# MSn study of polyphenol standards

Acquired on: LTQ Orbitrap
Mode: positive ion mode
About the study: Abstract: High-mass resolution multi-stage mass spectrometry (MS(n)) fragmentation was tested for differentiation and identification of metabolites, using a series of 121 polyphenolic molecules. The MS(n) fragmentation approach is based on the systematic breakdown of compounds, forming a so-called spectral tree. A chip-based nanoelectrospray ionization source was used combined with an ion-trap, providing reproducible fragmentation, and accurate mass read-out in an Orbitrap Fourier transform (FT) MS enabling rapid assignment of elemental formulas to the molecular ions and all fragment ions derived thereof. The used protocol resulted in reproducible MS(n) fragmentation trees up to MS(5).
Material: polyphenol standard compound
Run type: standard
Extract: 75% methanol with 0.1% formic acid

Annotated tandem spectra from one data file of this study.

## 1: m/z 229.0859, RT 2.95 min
123.044(1.000) = C7H7O2+;146.072(0.049);159.080(0.052) = C11H11O+ loss of C3H2O2;161.096(0.116);169.065(0.105) = C12H9O+ loss of C2H4O2;183.080(0.146) = C13H11O+ loss of CH2O2;186.067(0.051);187.075(0.077) = C12H11O2+ loss of C2H2O;197.060(0.848) = C13H9O2+ loss of CH4O;198.068(0.072);201.091(0.202) = C13H13O2+ loss of CO;211.075(0.195) = C14H11O2+ loss of H2O;214.062(0.193);229.086(0.058) = C14H13O3+ precursor
-> Ion formula C14H13O3+; adduct and structure open. Estimated probability 0.99.

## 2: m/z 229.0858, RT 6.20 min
123.044(1.000) = C7H7O2+;159.080(0.055) = C11H11O+ loss of C3H2O2;161.095(0.115);169.065(0.098) = C12H9O+ loss of C2H4O2;183.080(0.130) = C13H11O+ loss of CH2O2;186.067(0.058);187.075(0.091) = C12H11O2+ loss of C2H2O;197.060(0.796) = C13H9O2+ loss of CH4O;198.062(0.059);198.067(0.051);201.091(0.202) = C13H13O2+ loss of CO;211.075(0.191) = C14H11O2+ loss of H2O;214.062(0.212);229.086(0.069) = C14H13O3+ precursor
-> Ion formula C14H13O3+; adduct and structure open. Estimated probability 0.99.

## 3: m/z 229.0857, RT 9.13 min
123.044(1.000) = C7H7O2+;159.080(0.063) = C11H11O+ loss of C3H2O2;161.096(0.124);169.065(0.096) = C12H9O+ loss of C2H4O2;183.080(0.122) = C13H11O+ loss of CH2O2;187.076(0.076) = C12H11O2+ loss of C2H2O;197.060(0.778) = C13H9O2+ loss of CH4O;198.062(0.051);198.068(0.049);198.883(0.063);201.091(0.204) = C13H13O2+ loss of CO;211.075(0.183) = C14H11O2+ loss of H2O;214.062(0.214);229.086(0.057) = C14H13O3+ precursor
-> Ion formula C14H13O3+; adduct and structure open. Estimated probability 0.99.

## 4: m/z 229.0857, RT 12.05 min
123.044(1.000) = C7H7O2+;159.080(0.046) = C11H11O+ loss of C3H2O2;161.096(0.129);169.064(0.104) = C12H9O+ loss of C2H4O2;183.080(0.118) = C13H11O+ loss of CH2O2;186.067(0.068);187.075(0.085) = C12H11O2+ loss of C2H2O;197.060(0.803) = C13H9O2+ loss of CH4O;198.064(0.050);198.068(0.060);201.091(0.202) = C13H13O2+ loss of CO;211.075(0.212) = C14H11O2+ loss of H2O;214.062(0.194);229.086(0.056) = C14H13O3+ precursor
-> Ion formula C14H13O3+; adduct and structure open. Estimated probability 0.99.

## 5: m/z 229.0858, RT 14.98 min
123.044(1.000) = C7H7O2+;159.080(0.049) = C11H11O+ loss of C3H2O2;161.096(0.124);169.064(0.120) = C12H9O+ loss of C2H4O2;183.080(0.139) = C13H11O+ loss of CH2O2;186.067(0.057);187.075(0.083) = C12H11O2+ loss of C2H2O;197.060(0.877) = C13H9O2+ loss of CH4O;198.061(0.093);198.068(0.082);201.091(0.254) = C13H13O2+ loss of CO;211.075(0.214) = C14H11O2+ loss of H2O;214.062(0.185);229.087(0.069) = C14H13O3+ precursor
-> Ion formula C14H13O3+; adduct and structure open. Estimated probability 0.99.
